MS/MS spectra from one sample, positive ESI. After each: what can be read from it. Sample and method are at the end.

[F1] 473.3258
97.0649 100 C6H9O+
119.0856 28 C9H11+
133.1012 29 C10H13+
159.1168 65 C12H15+
161.1324 45 C12H17+
173.1325 41 C13H17+
199.1480 35 C15H19+
397.2728 42
455.3160 44 C29H43O4+
473.3253 36 precursor
-> Level 3: related to the [M+H-H2O]+ ion of Asiatic Acid, CC1CCC2(C(=O)O)CCC3(C)C(=CCC4C5(C)CC(O)C(O)C(C)(CO)C5CCC43C)C2C1C, with +O -CH2 (+1.9793 Da). That gives C29H45O5+. The formula is firmer than the structure. tR 288 s.

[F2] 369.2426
95.0854 5 C7H11+
145.1020 7 C11H13+
147.1176 6 C11H15+
159.1166 11 C12H15+
173.0961 10 C12H13O+
226.9834 6
227.1421 7 C16H19O+
333.2191 8
351.2319 35 C24H31O2+
369.2429 100 precursor
-> Ion formula C24H33O3+; adduct and structure open. (p = 1.00). tR 289 s.

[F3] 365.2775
126.0524 71 C4H9NNaO2+
169.9717 6
178.9554 6
240.2320 38 C15H30NO+
262.2135 47 C15H29NNaO+
307.2716 84 C17H36N2NaO+
365.2764 100 precursor
-> [M+Na]+ of C19H38N2O3: Lauramidopropyl betaine, CCCCCCCCCCCC(=O)NCCC[N+](C)(C)CC(=O)[O-], or an isomer much like it. Likely class: Carboxylic acids and derivatives. (p = 0.94). tR 294 s.
Ranked candidates for C19H38N2O3 [M+Na]+: Lauramidopropyl betaine, CCCCCCCCCCCC(=O)NCCC[N+](C)(C)CC(=O)[O-] 0.94; none of these 0.06

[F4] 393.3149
95.0855 34 C7H11+
119.0856 46 C9H11+
121.1010 24 C9H13+
145.1009 55 C11H13+
147.1173 24 C11H15+
159.1170 42 C12H15+
173.1326 53 C13H17+
187.1484 52 C14H19+
201.1634 27 C15H21+
393.3172 100 precursor
-> Ion formula C28H41O+; adduct and structure open. (p = 0.99). tR 297 s.

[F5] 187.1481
61.9640 3
83.0859 3 C6H11+
88.0217 15
93.0695 3 C7H9+
102.9964 3
131.0861 14 C10H11+
145.1011 63 C11H13+
159.1174 18 C12H15+
172.1255 4
187.1481 100 precursor
-> Ion formula C14H19+; adduct and structure open. (p = 1.00). tR 298 s.

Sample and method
Species: Rattus
MS platform: Q Exactive
Preparation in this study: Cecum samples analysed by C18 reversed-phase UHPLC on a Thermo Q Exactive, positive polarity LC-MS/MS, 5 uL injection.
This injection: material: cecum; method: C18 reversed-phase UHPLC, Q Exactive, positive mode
Study: SEED - Rat Cecum
Tags: SEED, CMI, rat, cecum
